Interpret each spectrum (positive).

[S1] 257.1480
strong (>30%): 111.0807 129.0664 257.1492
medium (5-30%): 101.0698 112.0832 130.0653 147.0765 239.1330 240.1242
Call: Composition C12H21N2O4+; not identified further. (p = 1.00). tR 2.8 min.
Peak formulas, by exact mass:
- 257.1492: precursor
- 240.1242: C12H18NO4+ loss of NH3
- 147.0765: C5H11N2O3+ loss of C7H10O
- 130.0653: C9H8N+ loss of C3H13NO4
- 129.0664: C5H9N2O2+ loss of C7H12O2
- 111.0807: C7H11O+ loss of C5H10N2O3
- 101.0698: C4H9N2O+ loss of C8H12O3

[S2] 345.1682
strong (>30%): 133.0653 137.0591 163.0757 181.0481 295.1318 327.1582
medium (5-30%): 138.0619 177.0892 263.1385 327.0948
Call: Composition C20H25O5+; not identified further. (p = 1.00). tR 3.0 min.
Peak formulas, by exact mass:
- 327.1582: C20H23O4+ loss of H2O
- 295.1318: C19H19O3+ loss of CH6O2
- 181.0481: C9H9O4+ loss of C11H16O
- 177.0892: C11H13O2+ loss of C9H12O3
- 163.0757: C10H11O2+ loss of C10H14O3
- 137.0591: C8H9O2+
- 133.0653: C9H9O+
Ranked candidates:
- Secoisolariciresinol, COc1cc(CC(CO)C(CO)Cc2ccc(O)c(OC)c2)ccc1O as [M+H-H2O]+ (0.30)
- 3,4-Divanillyltetrahydrofuran, COc1cc(CC2COCC2Cc2ccc(O)c(OC)c2)ccc1O as [M+H]+ (0.08)
- not listed (0.62)

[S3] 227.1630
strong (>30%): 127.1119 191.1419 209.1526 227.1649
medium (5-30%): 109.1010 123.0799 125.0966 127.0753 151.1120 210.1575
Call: Composition C13H23O3+; not identified further. (p = 1.00). tR 3.0 min.
Peak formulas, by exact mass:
- 227.1649: precursor
- 209.1526: C13H21O2+ loss of H2O
- 191.1419: C13H19O+ loss of 2 H2O
- 151.1120: C10H15O+ loss of C3H8O2
- 127.1119: C8H15O+ loss of C5H8O2
- 127.0753: C7H11O2+ loss of C6H12O
- 125.0966: C8H13O+ loss of C5H10O2
- 123.0799: C8H11O+ loss of C5H12O2
- 109.1010: C8H13+ loss of C5H10O3

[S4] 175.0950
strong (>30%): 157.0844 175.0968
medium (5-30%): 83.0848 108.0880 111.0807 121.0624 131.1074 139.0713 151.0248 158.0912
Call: Likely formula C8H14O4 ([M+H]+, ion C8H15O4+). (p = 0.91). tR 2.7 min.
Peak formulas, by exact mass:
- 175.0968: precursor
- 157.0844: C8H13O3+ loss of H2O
- 131.1074: C7H15O2+ loss of CO2
- 111.0807: C7H11O+ loss of CH2O2 + H2O
- 83.0848: C6H11+ loss of C2H4O4
Ranked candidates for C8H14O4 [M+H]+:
- Suberic acid, O=C(O)CCCCCCC(=O)O (0.16)
- 4-hydroxy-5-[(1R)-1-hydroxyethyl]-3,5-dimethyloxolan-2-one, CC1C(=O)OC(C)(C(C)O)C1O (0.05)
- not listed (0.79)

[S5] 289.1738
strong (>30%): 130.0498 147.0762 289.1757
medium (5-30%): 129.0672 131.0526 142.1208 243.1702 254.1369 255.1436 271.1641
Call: Likely formula C13H24N2O5 ([M+H]+, ion C13H25N2O5+). (p = 0.95). tR 2.7 min.
Peak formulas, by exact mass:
- 289.1757: precursor
- 271.1641: C13H23N2O4+ loss of H2O
- 254.1369: C13H20NO4+ loss of H2O + NH3
- 243.1702: C12H23N2O3+ loss of CH2O2
- 147.0762: C5H11N2O3+ loss of C8H14O2
- 130.0498: C5H8NO3+ loss of C8H17NO2
- 129.0672: C5H9N2O2+ loss of C8H16O3
Ranked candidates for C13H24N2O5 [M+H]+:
- 5-amino-2-(3-hydroxyoctanoylamino)-5-oxopentanoic acid, CCCCCC(O)CC(=O)NC(CCC(N)=O)C(=O)O (in silico) (0.18)
- CCCCC(C)(O)CC(=O)NC(CCC(N)=O)C(=O)O (0.06)
- not listed (0.76)

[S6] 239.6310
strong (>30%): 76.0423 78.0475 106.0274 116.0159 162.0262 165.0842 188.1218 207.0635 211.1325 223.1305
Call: No confident match or formula. tR 2.6 min.

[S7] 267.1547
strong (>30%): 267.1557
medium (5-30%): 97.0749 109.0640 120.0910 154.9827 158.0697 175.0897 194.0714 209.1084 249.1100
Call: No confident match or formula. tR 2.5 min.

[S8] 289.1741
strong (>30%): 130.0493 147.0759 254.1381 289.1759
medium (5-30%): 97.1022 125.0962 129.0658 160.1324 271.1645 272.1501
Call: Likely formula C13H24N2O5 ([M+H]+, ion C13H25N2O5+). (p = 0.97). tR 2.8 min.
Peak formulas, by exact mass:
- 289.1759: precursor
- 272.1501: C13H22NO5+ loss of NH3
- 271.1645: C13H23N2O4+ loss of H2O
- 254.1381: C13H20NO4+ loss of H2O + NH3
- 160.1324: C8H18NO2+ loss of C5H7NO3
- 147.0759: C5H11N2O3+ loss of C8H14O2
- 130.0493: C5H8NO3+ loss of C8H17NO2
- 129.0658: C5H9N2O2+ loss of C8H16O3
- 125.0962: C8H13O+ loss of C5H12N2O4
- 97.1022: C7H13+ loss of C6H12N2O5
Ranked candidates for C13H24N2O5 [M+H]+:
- 5-amino-2-(3-hydroxyoctanoylamino)-5-oxopentanoic acid, CCCCCC(O)CC(=O)NC(CCC(N)=O)C(=O)O (in silico) (0.18)
- CCCCC(C)(O)CC(=O)NC(CCC(N)=O)C(=O)O (0.06)
- not listed (0.76)

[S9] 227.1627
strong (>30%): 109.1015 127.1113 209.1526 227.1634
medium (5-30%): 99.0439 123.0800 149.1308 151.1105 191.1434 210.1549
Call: Composition C13H23O3+; not identified further. (p = 1.00). tR 3.0 min.
Peak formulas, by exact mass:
- 227.1634: precursor
- 209.1526: C13H21O2+ loss of H2O
- 191.1434: C13H19O+ loss of 2 H2O
- 151.1105: C10H15O+ loss of C3H8O2
- 149.1308: C11H17+ loss of C2H6O3
- 127.1113: C8H15O+ loss of C5H8O2
- 123.0800: C8H11O+ loss of C5H12O2
- 109.1015: C8H13+ loss of C5H10O3
- 99.0439: C5H7O2+ loss of C8H16O

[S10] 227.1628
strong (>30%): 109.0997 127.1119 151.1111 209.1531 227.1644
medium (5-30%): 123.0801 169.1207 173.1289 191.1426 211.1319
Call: Composition C13H23O3+; not identified further. (p = 1.00). tR 2.9 min.
Peak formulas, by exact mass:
- 227.1644: precursor
- 211.1319: C12H19O3+ loss of CH4
- 209.1531: C13H21O2+ loss of H2O
- 191.1426: C13H19O+ loss of 2 H2O
- 169.1207: C10H17O2+ loss of C3H6O
- 151.1111: C10H15O+ loss of C3H8O2
- 127.1119: C8H15O+ loss of C5H8O2
- 123.0801: C8H11O+ loss of C5H12O2
- 109.0997: C8H13+ loss of C5H10O3

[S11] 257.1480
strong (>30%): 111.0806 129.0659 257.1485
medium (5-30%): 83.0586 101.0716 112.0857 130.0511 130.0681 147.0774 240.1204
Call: Composition C12H21N2O4+; not identified further. (p = 1.00). tR 2.9 min.
Peak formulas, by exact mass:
- 257.1485: precursor
- 240.1204: C12H18NO4+ loss of NH3
- 147.0774: C5H11N2O3+ loss of C7H10O
- 130.0511: C5H8NO3+ loss of C7H13NO
- 129.0659: C5H9N2O2+ loss of C7H12O2
- 111.0806: C7H11O+ loss of C5H10N2O3
- 101.0716: C4H9N2O+ loss of C8H12O3
- 83.0586: C4H7N2+ loss of C8H14O4

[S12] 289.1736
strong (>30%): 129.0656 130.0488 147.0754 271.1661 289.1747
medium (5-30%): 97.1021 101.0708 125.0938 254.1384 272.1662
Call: Likely formula C13H24N2O5 ([M+H]+, ion C13H25N2O5+). (p = 0.92). tR 2.7 min.
Peak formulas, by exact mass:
- 289.1747: precursor
- 271.1661: C13H23N2O4+ loss of H2O
- 254.1384: C13H20NO4+ loss of H2O + NH3
- 147.0754: C5H11N2O3+ loss of C8H14O2
- 130.0488: C5H8NO3+ loss of C8H17NO2
- 129.0656: C5H9N2O2+ loss of C8H16O3
- 101.0708: C4H9N2O+ loss of C9H16O4
- 97.1021: C7H13+ loss of C6H12N2O5
Ranked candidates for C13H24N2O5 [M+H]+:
- 5-amino-2-(3-hydroxyoctanoylamino)-5-oxopentanoic acid, CCCCCC(O)CC(=O)NC(CCC(N)=O)C(=O)O (in silico) (0.17)
- CCCCC(C)(O)CC(=O)NC(CCC(N)=O)C(=O)O (0.06)
- not listed (0.77)

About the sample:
Species: Homo sapiens
MS platform: maXis
Preparation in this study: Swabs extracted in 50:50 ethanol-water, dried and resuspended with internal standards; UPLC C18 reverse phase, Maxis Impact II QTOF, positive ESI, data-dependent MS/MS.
This injection: method: reverse phase C18, positive ESI, Maxis Impact II; clinical group: healthy; material: skin swab, armpit; time: Week 3
Title: Lululemon clothes study
